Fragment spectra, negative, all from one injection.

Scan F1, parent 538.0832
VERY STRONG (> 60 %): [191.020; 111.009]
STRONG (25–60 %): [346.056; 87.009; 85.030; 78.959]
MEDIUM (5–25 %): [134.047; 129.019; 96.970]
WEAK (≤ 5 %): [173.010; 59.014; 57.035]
Ion formula C16H21N5O14P-; adduct and structure open. Likely class: Purine nucleotides. CE 27.5.
Peak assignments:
  191.020: C6H7O7-
  173.010: C6H5O6-
  134.047: C5H4N5-
  129.019: C5H5O4-
  111.009: C5H3O3-
  96.970: H2O4P-
  87.009: C3H3O3-
  85.030: C4H5O2-
  78.959: O3P-
  57.035: C3H5O-

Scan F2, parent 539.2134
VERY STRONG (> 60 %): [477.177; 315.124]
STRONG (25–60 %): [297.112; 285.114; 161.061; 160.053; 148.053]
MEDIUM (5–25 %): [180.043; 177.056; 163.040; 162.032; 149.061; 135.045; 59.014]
C26H35O12-; most likely C26H36O12 as [M-H]-. No structure assigned. CE 27.5.
Peak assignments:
  477.177: C24H29O10- (C2H6O2 lost)
  315.124: C18H19O5-
  297.112: C18H17O4-
  285.114: C17H17O4-
  180.043: C9H8O4-•
  177.056: C10H9O3-
  163.040: C9H7O3-
  162.032: C9H6O3-•
  161.061: C10H9O2-
  160.053: C10H8O2-•
  149.061: C9H9O2-
  148.053: C9H8O2-•
  135.045: C8H7O2-
  59.014: C2H3O2-

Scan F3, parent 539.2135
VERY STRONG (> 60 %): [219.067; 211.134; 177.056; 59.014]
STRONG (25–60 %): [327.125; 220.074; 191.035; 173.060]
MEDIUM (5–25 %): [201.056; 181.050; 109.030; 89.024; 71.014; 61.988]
Ion formula C26H35O12-; adduct and structure open. CE 27.5.
Peak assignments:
  327.125: C19H19O5-
  220.074: C12H12O4-•
  219.067: C12H11O4-
  211.134: C12H19O3-
  201.056: C12H9O3-
  191.035: C10H7O4-
  181.050: C9H9O4-
  177.056: C10H9O3-
  173.060: C11H9O2-
  109.030: C6H5O2-
  89.024: C3H5O3-
  71.014: C3H3O2-
  59.014: C2H3O2-

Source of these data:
Organism listed for the study: Cycas revoluta
Acquired on: Q Exactive
Dataset: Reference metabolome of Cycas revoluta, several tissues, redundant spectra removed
